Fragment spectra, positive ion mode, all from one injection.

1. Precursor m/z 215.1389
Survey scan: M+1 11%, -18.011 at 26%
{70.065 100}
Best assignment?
Ion formula C10H19N2O3+; adduct and structure open. Likely class: Carboxylic acids and derivatives. Estimated probability 1.00. Retention 2.4 min. CE 50.
Peak formulas, by exact mass: 70.065: C4H8N+

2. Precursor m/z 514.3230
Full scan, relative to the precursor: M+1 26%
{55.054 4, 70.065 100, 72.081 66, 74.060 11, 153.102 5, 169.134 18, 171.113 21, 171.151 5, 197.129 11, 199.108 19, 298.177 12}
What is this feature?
Likely formula C24H43N5O7 ([M+H]+, ion C24H44N5O7+). Likely class: Polypeptides. Estimated probability 0.99. Retention 2.4 min. CE 50.
Peak formulas, by exact mass: 298.177: C14H24N3O4+ | 199.108: C9H15N2O3+ | 197.129: C10H17N2O2+ | 171.113: C8H15N2O2+ | 169.134: C9H17N2O+ | 153.102: C8H13N2O+ | 74.060: C3H8NO+ | 72.081: C4H10N+ | 70.065: C4H8N+ | 55.054: C4H7+
Possible structures for C24H43N5O7 [M+H]+ (probability): CC(C)C(NC(=O)C(NC(=O)C(NC(=O)C1CCCN1C(=O)C(N)C(C)O)C(C)C)C(C)C)C(=O)O (in silico), p=0.22 | not listed, p=0.78

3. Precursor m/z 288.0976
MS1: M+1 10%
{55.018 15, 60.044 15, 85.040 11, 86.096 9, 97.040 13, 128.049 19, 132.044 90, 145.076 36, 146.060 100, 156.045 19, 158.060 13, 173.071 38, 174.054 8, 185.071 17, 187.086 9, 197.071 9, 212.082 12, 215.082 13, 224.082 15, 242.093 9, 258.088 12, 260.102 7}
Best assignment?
Likely formula C14H13N3O4 ([M+H]+, ion C14H14N3O4+). Estimated probability 0.78. Retention 2.4 min. CE 50.
Peak formulas, by exact mass: 260.102: C13H14N3O3+ | 242.093: C13H12N3O2+ | 224.082: C13H10N3O+ | 212.082: C12H10N3O+ | 197.071: C12H9N2O+ | 187.086: C11H11N2O+ | 185.071: C11H9N2O+ | 174.054: C10H8NO2+ | 173.071: C10H9N2O+ | 158.060: C10H8NO+ | 156.045: C10H6NO+ | 146.060: C9H8NO+ | 145.076: C9H9N2+ | 132.044: C8H6NO+ | 128.049: C9H6N+ | 97.040: C4H5N2O+ | 85.040: C3H5N2O+ | 60.044: C2H6NO+ | 55.018: C3H3O+

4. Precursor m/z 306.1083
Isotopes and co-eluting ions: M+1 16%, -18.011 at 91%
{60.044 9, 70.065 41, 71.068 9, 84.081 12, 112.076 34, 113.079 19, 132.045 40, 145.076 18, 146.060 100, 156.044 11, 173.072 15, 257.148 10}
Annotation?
Ion formula C14H16N3O5+; adduct and structure open. Estimated probability 0.97. Retention 2.4 min. CE 50.
Peak formulas, by exact mass: 173.072: C10H9N2O+ | 156.044: C10H6NO+ | 146.060: C9H8NO+ | 145.076: C9H9N2+ | 132.045: C8H6NO+ | 112.076: C6H10NO+ | 84.081: C5H10N+ | 70.065: C4H8N+ | 60.044: C2H6NO+

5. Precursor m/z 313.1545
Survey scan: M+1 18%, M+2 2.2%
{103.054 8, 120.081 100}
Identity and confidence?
Phe-Phe, C18H20N2O3, [M+H]+, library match (level 2). SMILES NC(Cc1ccccc1)C(=O)NC(Cc1ccccc1)C(=O)O Isomers are not excluded. Belongs to Organic acids and derivatives > Carboxylic acids and derivatives. Retention 2.5 min. CE 50.
Peak formulas, by exact mass: 120.081: C8H10N+ phenylalanine immonium | 103.054: C8H7+

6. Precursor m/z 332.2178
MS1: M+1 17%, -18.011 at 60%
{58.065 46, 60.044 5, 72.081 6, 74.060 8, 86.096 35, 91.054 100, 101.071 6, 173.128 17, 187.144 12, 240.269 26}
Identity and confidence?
Likely formula C15H29N3O5 ([M+H]+, ion C15H30N3O5+). Estimated probability 0.97. Retention 2.5 min. CE 50.
Peak formulas, by exact mass: 187.144: C9H19N2O2+ | 173.128: C8H17N2O2+ | 101.071: C4H9N2O+ | 91.054: C7H7+ | 86.096: C5H12N+ | 74.060: C3H8NO+ | 72.081: C4H10N+ | 60.044: C2H6NO+ | 58.065: C3H8N+
Possible structures for C15H29N3O5 [M+H]+ (probability): Ile-Thr-Val, CCC(C)C(N)C(=O)NC(C(=O)NC(C(=O)O)C(C)C)C(C)O, p=0.50 | Leu-Thr-Val, CC(C)CC(N)C(=O)NC(C(=O)NC(C(=O)O)C(C)C)C(C)O, p=0.08 | not listed, p=0.42

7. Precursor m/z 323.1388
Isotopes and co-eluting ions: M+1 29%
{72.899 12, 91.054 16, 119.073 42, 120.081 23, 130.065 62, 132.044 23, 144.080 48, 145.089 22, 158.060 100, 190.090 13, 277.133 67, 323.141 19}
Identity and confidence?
Ion formula C19H19N2O3+; adduct and structure open. Likely class: Carboxylic acids and derivatives. Estimated probability 0.99. Retention 2.5 min. CE 50.
Peak formulas, by exact mass: 323.141: C19H19N2O3+ precursor | 277.133: C18H17N2O+ | 158.060: C10H8NO+ | 145.089: C10H11N+• | 144.080: C10H10N+ | 132.044: C8H6NO+ | 130.065: C9H8N+ | 120.081: C8H10N+ | 119.073: C8H9N+• | 91.054: C7H7+

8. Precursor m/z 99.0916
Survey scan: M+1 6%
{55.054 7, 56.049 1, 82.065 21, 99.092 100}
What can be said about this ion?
Ion formula C5H11N2+; adduct and structure open. Likely class: Organonitrogen compounds. Estimated probability 1.00. Retention 2.4 min. CE 50.
Peak formulas, by exact mass: 99.092: C5H11N2+ precursor | 82.065: C5H8N+ | 56.049: C3H6N+ | 55.054: C4H7+
Possible structures for C5H10N2 [M+H]+ (probability): 5-aminopentanenitrile, N#CCCCCN, p=0.44 | not listed, p=0.56

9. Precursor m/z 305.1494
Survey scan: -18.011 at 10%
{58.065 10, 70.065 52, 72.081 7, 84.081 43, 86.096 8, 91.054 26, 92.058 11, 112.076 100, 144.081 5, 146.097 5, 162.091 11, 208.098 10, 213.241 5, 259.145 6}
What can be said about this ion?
Likely formula C16H20N2O4 ([M+H]+, ion C16H21N2O4+). Likely class: Carboxylic acids and derivatives. Estimated probability 0.81. Retention 2.5 min. CE 50.
Peak formulas, by exact mass: 259.145: C15H19N2O2+ | 208.098: C11H14NO3+ | 162.091: C10H12NO+ | 146.097: C10H12N+ | 144.081: C10H10N+ | 112.076: C6H10NO+ | 91.054: C7H7+ | 86.096: C5H12N+ | 84.081: C5H10N+ | 72.081: C4H10N+ | 70.065: C4H8N+ | 58.065: C3H8N+

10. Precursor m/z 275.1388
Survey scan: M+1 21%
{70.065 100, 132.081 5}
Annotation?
Likely formula C15H18N2O3 ([M+H]+, ion C15H19N2O3+). Likely class: Carboxylic acids and derivatives. Estimated probability 0.99. Retention 2.5 min. CE 50.
Peak formulas, by exact mass: 132.081: C9H10N+ | 70.065: C4H8N+
Possible structures for C15H18N2O3 [M+H]+ (probability): O=C(O)C1Cc2ccccc2CN1C(=O)C1CCCN1, p=0.15 | not listed, p=0.85

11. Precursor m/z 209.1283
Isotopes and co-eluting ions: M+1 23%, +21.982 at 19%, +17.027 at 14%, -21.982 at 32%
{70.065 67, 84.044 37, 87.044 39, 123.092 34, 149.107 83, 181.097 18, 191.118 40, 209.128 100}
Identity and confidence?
Tentative composition C11H17N2O2+. Estimated probability 0.68. Retention 2.5 min. CE 50.
Peak formulas, by exact mass: 209.128: C11H17N2O2+ precursor | 191.118: C11H15N2O+ | 181.097: C9H13N2O2+ | 149.107: C9H13N2+ | 123.092: C7H11N2+ | 87.044: C4H7O2+ | 84.044: C4H6NO+ | 70.065: C4H8N+

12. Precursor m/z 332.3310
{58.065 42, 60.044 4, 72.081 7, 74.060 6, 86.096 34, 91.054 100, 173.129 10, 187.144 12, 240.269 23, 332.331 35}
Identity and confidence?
Benzyl-dimethyl-tetradecylammonium, CCCCCCCCCCCCCC[N+](C)(C)Cc1ccccc1 or a close isomer (C23H42N, [M]+). Likely class: Benzene and substituted derivatives. Estimated probability 0.91. Retention 2.5 min. CE 50.
Peak formulas, by exact mass: 332.331: C23H42N+ precursor | 240.269: C16H34N+ | 91.054: C7H7+ | 86.096: C5H12N+ | 72.081: C4H10N+ | 58.065: C3H8N+
Possible structures for C23H42N [M]+ (probability): Benzyl-dimethyl-tetradecylammonium, CCCCCCCCCCCCCC[N+](C)(C)Cc1ccccc1, p=0.91 | not listed, p=0.09

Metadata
Source: Escherichia coli
Mass spectrometer: Thermo Orbitrap Exploris 240
Time: 4 h
Material: culture supernatant
Dose: 4x MIC
Strain: clinical isolate
Study: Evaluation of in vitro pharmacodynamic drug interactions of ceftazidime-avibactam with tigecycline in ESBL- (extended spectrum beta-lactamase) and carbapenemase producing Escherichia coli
